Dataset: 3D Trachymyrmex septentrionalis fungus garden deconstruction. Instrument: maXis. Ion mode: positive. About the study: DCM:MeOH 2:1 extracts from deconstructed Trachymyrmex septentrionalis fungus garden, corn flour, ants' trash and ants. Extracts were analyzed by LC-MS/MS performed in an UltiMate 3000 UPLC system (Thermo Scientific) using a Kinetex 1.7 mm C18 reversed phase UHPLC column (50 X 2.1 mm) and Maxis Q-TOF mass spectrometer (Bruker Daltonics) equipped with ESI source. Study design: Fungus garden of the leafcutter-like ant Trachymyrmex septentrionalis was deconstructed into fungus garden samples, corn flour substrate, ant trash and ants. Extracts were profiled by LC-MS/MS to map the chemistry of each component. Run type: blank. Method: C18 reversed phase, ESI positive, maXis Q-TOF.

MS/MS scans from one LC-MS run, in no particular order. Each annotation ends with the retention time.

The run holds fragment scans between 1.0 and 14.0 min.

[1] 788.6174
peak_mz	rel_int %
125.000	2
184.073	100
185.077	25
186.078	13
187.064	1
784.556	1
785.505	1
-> phosphatidylcholine; PC 36:1; C44H86NO8P; [M+H]+. Only the total of carbons and double bonds is known. Retention 7.9 min.
Peaks:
- 184.073: C5H15NO4P+

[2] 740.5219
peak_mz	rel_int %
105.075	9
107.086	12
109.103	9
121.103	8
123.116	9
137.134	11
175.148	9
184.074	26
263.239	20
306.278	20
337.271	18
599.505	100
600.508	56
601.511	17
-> The ion is C41H75NO8P+. Class: Glycerophospholipids. Confidence 1.00. Retention 7.2 min.
Peaks:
- 107.086: C8H11+
- 109.103: C8H13+
- 123.116: C9H15+
- 137.134: C10H17+
- 175.148: C13H19+
- 184.074: C5H15NO4P+
- 263.239: C18H31O+
- 306.278: C20H36NO+
- 599.505: C39H67O4+

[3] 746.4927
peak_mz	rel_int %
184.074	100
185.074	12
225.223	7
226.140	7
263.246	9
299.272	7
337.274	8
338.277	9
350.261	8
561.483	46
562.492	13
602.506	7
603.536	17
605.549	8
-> [M+H]+ of PS 33:2, C39H72NO10P. Confidence 0.90. Retention 7.0 min.
Peaks:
- 184.074: C5H15NO4P+
- 225.223: C15H29O+
- 337.274: C21H37O3+

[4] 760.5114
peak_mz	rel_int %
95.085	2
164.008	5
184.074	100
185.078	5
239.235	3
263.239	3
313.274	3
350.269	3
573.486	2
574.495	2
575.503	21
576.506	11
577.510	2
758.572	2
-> C40H75NO10P+; most likely C40H74NO10P as [M+H]+. No structure assigned. Class: Glycerophospholipids. Confidence 0.99. Retention 7.1 min.
Peaks:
- 184.074: C5H15NO4P+
- 575.503: C37H67O4+

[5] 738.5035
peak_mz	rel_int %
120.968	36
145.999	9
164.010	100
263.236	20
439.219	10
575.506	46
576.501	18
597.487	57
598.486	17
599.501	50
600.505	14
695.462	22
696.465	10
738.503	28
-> C39H74NNaO8P+; most likely C39H74NO8P as [M+Na]+. No structure assigned. Class: Glycerophospholipids. Confidence 0.97. Retention 7.5 min.
Peaks:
- 145.999: C2H6NNaO3P+
- 164.010: C2H8NNaO4P+
- 263.236: C16H32NaO+
- 597.487: C37H66NaO4+
- 599.501: C37H68NaO4+
- 695.462: C37H69NaO8P+ (C2H5N lost)
- 738.503: C39H74NNaO8P+ precursor

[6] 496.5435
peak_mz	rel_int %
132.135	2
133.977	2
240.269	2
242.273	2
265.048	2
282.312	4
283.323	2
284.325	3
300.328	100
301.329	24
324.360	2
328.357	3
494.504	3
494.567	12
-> The ion is C33H70NO+. Confidence 1.00. Retention 11.6 min.
Peaks:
- 300.328: C19H42NO+

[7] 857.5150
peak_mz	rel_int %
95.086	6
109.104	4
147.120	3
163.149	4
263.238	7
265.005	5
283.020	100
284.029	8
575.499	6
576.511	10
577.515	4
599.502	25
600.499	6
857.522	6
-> [M+Na]+ of PI 34:2, C43H79O13P. Confidence 0.92. Retention 7.5 min.
Peaks:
- 95.086: C7H11+
- 263.238: C18H31O+
- 283.020: C6H13NaO9P+
- 857.522: C43H79NaO13P+ precursor

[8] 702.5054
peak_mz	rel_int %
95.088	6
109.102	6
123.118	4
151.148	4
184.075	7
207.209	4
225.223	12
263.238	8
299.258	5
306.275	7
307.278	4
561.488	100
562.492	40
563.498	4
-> The ion is C38H73NO8P+. Class: Glycerophospholipids. Confidence 1.00. Retention 7.2 min.
Peaks:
- 109.102: C8H13+
- 184.075: C5H15NO4P+
- 225.223: C15H29O+
- 263.238: C18H31O+
- 299.258: C18H35O3+
- 561.488: C36H65O4+

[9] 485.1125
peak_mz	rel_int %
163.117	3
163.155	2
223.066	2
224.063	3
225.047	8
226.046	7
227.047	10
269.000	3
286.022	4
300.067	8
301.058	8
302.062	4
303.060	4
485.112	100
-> The ion is C23H21F3N2NaO3S+. Another ion of the same compound would help confirm this. Confidence 0.90. Retention 7.1 min.

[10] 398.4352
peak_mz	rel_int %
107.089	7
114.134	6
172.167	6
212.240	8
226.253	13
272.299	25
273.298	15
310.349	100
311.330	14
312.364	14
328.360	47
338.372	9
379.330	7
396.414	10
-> The ion is C26H56NO+. Confidence 0.96. Retention 9.3 min.
Peaks:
- 226.253: C15H32N+
- 310.349: C21H44N+ (C5H12O lost)
- 311.330: C21H43O+ (C5H13N lost)
- 312.364: C21H46N+ (C5H10O lost)
- 328.360: C21H46NO+ (C5H10 lost)

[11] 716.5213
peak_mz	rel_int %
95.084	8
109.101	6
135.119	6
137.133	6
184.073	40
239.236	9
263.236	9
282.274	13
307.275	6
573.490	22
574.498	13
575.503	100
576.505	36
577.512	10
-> The ion is C39H75NO8P+. Class: Glycerophospholipids. Confidence 0.99. Retention 7.4 min.
Peaks:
- 109.101: C8H13+
- 137.133: C10H17+
- 184.073: C5H15NO4P+
- 263.236: C18H31O+
- 573.490: C37H65O4+
- 574.498: C33H69NO4P+
- 575.503: C37H67O4+

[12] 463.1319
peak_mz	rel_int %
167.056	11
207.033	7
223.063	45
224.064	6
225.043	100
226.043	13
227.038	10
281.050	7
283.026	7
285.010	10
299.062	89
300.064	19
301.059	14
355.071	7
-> The ion is C23H22F3N2O3S+. Confidence 0.92. Retention 7.1 min.
Peaks:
- 283.026: C13H9F2O3S+
- 301.059: C16H8F3N2O+
